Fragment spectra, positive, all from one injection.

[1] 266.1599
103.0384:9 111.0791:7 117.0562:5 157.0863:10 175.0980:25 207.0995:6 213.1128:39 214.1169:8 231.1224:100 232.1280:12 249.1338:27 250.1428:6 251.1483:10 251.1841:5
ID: Composition C11H24NO6+; not identified further. Another ion of the same compound would help confirm this. (p = 0.90). Eluted at 164 s.
Peaks: 249.1338: C11H21O6+ (loss of NH3) | 231.1224: C11H19O5+ (loss of H2O + NH3) | 213.1128: C11H17O4+ (loss of 2 H2O + NH3) | 175.0980: C11H13NO+• | 157.0863: C8H13O3+ (loss of C3H11NO3) | 111.0791: C7H11O+ (loss of C4H13NO5) | 103.0384: C4H7O3+ (loss of C7H17NO3)

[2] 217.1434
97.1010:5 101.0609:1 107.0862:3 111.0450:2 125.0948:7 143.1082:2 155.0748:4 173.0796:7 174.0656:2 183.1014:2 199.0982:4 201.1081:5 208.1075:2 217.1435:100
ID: Composition C11H21O4+; not identified further. (p = 0.97). Eluted at 166 s.
Peaks: 217.1435: C11H21O4+ (precursor) | 183.1014: C10H15O3+ (loss of CH6O) | 173.0796: C8H13O4+ (loss of C3H8) | 125.0948: C8H13O+ (loss of C3H8O3) | 111.0450: C6H7O2+ (loss of C5H14O2) | 107.0862: C8H11+ (loss of C3H10O4) | 97.1010: C7H13+ (loss of C4H8O4)
Structure candidates for C11H20O4 [M+H]+, most likely first: Dimethyl azelate, COC(=O)CCCCCCCC(=O)OC 0.07 | azelaic acid monoethyl ester, CCOC(=O)CCCCCCCC(=O)O 0.04 | other 0.89

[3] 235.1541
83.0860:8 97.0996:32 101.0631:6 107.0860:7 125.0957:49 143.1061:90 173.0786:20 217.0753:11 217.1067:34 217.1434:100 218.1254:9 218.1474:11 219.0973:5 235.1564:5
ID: Composition C11H23O5+; not identified further. Another ion of the same compound would help confirm this. (p = 0.93). Eluted at 169 s.
Peaks: 235.1564: C11H23O5+ (precursor) | 217.1434: C11H21O4+ (loss of H2O) | 143.1061: C8H15O2+ (loss of C3H8O3) | 125.0957: C8H13O+ (loss of C3H10O4) | 107.0860: C8H11+ (loss of C3H12O5) | 83.0860: C6H11+ (loss of C5H12O5)

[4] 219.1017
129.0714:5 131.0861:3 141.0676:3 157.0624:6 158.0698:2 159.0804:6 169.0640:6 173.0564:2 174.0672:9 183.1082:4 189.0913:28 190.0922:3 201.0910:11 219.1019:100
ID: Composition C13H15O3+; not identified further. (p = 1.00). Eluted at 172 s.
Peaks: 219.1019: C13H15O3+ (precursor) | 201.0910: C13H13O2+ (loss of H2O) | 189.0913: C12H13O2+ (loss of CH2O) | 174.0672: C11H10O2+• | 169.0640: C12H9O+ (loss of CH6O2) | 159.0804: C11H11O+ (loss of C2H4O2) | 131.0861: C10H11+ (loss of C3H4O3)

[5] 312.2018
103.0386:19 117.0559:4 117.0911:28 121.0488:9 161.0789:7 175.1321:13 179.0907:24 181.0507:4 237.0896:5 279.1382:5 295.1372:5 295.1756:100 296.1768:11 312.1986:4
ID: Ion C13H30NO7+, likely [M+NH4]+ of C13H26O7; structure open. (p = 0.96). Eluted at 173 s.
Peaks: 312.1986: C13H30NO7+ (precursor) | 295.1756: C13H27O7+ (loss of NH3) | 179.0907: C7H15O5+ (loss of C6H15NO2) | 175.1321: C9H19O3+ (loss of C4H11NO4) | 121.0488: C4H9O4+ (loss of C9H21NO3) | 117.0911: C6H13O2+ (loss of C7H17NO5) | 103.0386: C4H7O3+

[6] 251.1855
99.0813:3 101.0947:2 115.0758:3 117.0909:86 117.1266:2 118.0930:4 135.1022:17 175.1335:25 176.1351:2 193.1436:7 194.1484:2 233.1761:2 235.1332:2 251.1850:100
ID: Ion C12H27O5+, likely [M+H]+ of C12H26O5; structure open. Likely class: Organooxygen compounds. (p = 0.97). Eluted at 174 s.
Peaks: 251.1850: C12H27O5+ (precursor) | 193.1436: C9H21O4+ (loss of C3H6O) | 175.1335: C9H19O3+ (loss of C3H8O2) | 135.1022: C6H15O3+ (loss of C6H12O2) | 117.0909: C6H13O2+ (loss of C6H14O3)
Structure candidates for C12H26O5 [M+H]+, most likely first: CC(O)COCC(C)OC(C)COCC(C)O 0.29 | Tetrapropylene glycol, CC(O)COC(C)COC(C)COC(C)CO 0.18 | CC(O)COC(C)COCC(C)OCC(C)O 0.17 | 1-[2-[2-(2-hydroxypropoxy)propoxy]propoxy]propan-2-ol, CC(O)COCC(C)OCC(C)OCC(C)O 0.09 | 3-[3-[3-(3-hydroxypropoxy)propoxy]propoxy]propan-1-ol, OCCCOCCCOCCCOCCCO 0.09 | other 0.18

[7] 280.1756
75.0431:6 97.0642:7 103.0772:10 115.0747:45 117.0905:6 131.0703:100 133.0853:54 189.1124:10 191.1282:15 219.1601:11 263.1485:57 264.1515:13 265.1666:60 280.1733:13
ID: Ion C12H26NO6+, likely [M+NH4]+ of C12H22O6; structure open. (p = 0.95). Eluted at 176 s.
Peaks: 280.1733: C12H26NO6+ (precursor) | 263.1485: C12H23O6+ (loss of NH3) | 219.1601: C11H23O4+ (loss of CH3NO2) | 191.1282: C9H19O4+ (loss of C3H7NO2) | 189.1124: C9H17O4+ (loss of C3H9NO2) | 133.0853: C6H13O3+ (loss of C6H13NO3) | 131.0703: C6H11O3+ (loss of C6H15NO3) | 117.0905: C6H13O2+ (loss of C6H13NO4) | 115.0747: C6H11O2+ (loss of C6H15NO4) | 97.0642: C6H9O+ (loss of C6H17NO5) | 75.0431: C3H7O2+

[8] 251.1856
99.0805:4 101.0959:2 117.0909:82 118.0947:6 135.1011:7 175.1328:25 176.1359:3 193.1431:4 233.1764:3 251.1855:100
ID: Ion C12H27O5+, likely [M+H]+ of C12H26O5; structure open. (p = 0.99). Eluted at 177 s.
Peaks: 251.1855: C12H27O5+ (precursor) | 193.1431: C9H21O4+ (loss of C3H6O) | 175.1328: C9H19O3+ (loss of C3H8O2) | 135.1011: C6H15O3+ (loss of C6H12O2) | 117.0909: C6H13O2+ (loss of C6H14O3) | 99.0805: C6H11O+ (loss of C6H16O4)
Structure candidates for C12H26O5 [M+H]+, most likely first: CC(O)COCC(C)OC(C)COCC(C)O 0.29 | Tetrapropylene glycol, CC(O)COC(C)COC(C)COC(C)CO 0.18 | CC(O)COC(C)COCC(C)OCC(C)O 0.17 | 1-[2-[2-(2-hydroxypropoxy)propoxy]propoxy]propan-2-ol, CC(O)COCC(C)OCC(C)OCC(C)O 0.09 | 3-[3-[3-(3-hydroxypropoxy)propoxy]propoxy]propan-1-ol, OCCCOCCCOCCCOCCCO 0.09 | other 0.18

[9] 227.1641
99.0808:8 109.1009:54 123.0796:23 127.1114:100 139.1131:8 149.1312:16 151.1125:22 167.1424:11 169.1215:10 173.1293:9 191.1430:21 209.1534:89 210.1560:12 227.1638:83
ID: Composition C13H23O3+; not identified further. (p = 1.00). Eluted at 183 s.
Peaks: 227.1638: C13H23O3+ (precursor) | 209.1534: C13H21O2+ (loss of H2O) | 191.1430: C13H19O+ (loss of 2 H2O) | 169.1215: C10H17O2+ (loss of C3H6O) | 167.1424: C11H19O+ (loss of C2H4O2) | 151.1125: C10H15O+ (loss of C3H8O2) | 149.1312: C11H17+ (loss of C2H6O3) | 127.1114: C8H15O+ (loss of C5H8O2) | 123.0796: C8H11O+ (loss of C5H12O2) | 109.1009: C8H13+ (loss of C5H10O3) | 99.0808: C6H11O+ (loss of C7H12O2)

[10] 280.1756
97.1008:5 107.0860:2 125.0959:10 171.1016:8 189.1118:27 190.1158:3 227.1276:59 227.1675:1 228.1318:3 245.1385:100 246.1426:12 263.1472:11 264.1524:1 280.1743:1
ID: Level 3: C12H22O6 | [M+NH4]+ | MG 9:1;O2 or isomer. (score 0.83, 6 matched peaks). Eluted at 188 s.
Peaks: 280.1743: C12H26NO6+ (precursor) | 263.1472: C12H23O6+ (loss of NH3) | 245.1385: C12H21O5+ (loss of H2O + NH3) | 227.1276: C12H19O4+ (loss of 2 H2O + NH3) | 171.1016: C9H15O3+ (loss of C3H11NO3) | 125.0959: C8H13O+ (loss of C4H13NO5) | 107.0860: C8H11+ (loss of C4H15NO6)

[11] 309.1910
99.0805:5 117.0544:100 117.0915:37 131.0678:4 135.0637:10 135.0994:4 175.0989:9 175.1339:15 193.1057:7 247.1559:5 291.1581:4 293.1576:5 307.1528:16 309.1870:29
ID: Ion C14H29O7+, likely [M+H]+ of C14H28O7; structure open. (p = 0.93). Eluted at 191 s.
Peaks: 309.1870: C14H29O7+ (precursor) | 293.1576: C13H25O7+ (loss of CH4) | 193.1057: C8H17O5+ (loss of C6H12O2) | 175.1339: C9H19O3+ (loss of C5H10O4) | 117.0915: C6H13O2+ (loss of C8H16O5) | 117.0544: C5H9O3+ (loss of C9H20O4) | 99.0805: C6H11O+

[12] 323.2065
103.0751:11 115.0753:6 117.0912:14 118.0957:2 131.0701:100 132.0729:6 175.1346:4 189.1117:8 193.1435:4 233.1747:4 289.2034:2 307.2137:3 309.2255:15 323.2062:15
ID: Ion C15H31O7+, likely [M+H]+ of C15H30O7; structure open. (p = 0.97). Eluted at 207 s.
Peaks: 323.2062: C15H31O7+ (precursor) | 193.1435: C9H21O4+ (loss of C6H10O3) | 189.1117: C9H17O4+ (loss of C6H14O3) | 131.0701: C6H11O3+ (loss of C9H20O4) | 117.0912: C6H13O2+ | 115.0753: C6H11O2+ | 103.0751: C5H11O2+
Structure candidates for C15H30O7 [M+H]+, most likely first: CC(O)COC(C)COC(C)COC(C)COC(C)C(=O)O (in silico) 0.15 | CC(O)COC(C)COC(C)COC(C)COCCC(=O)O 0.03 | other 0.82

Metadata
MS platform: maXis
Run type: blank
Study: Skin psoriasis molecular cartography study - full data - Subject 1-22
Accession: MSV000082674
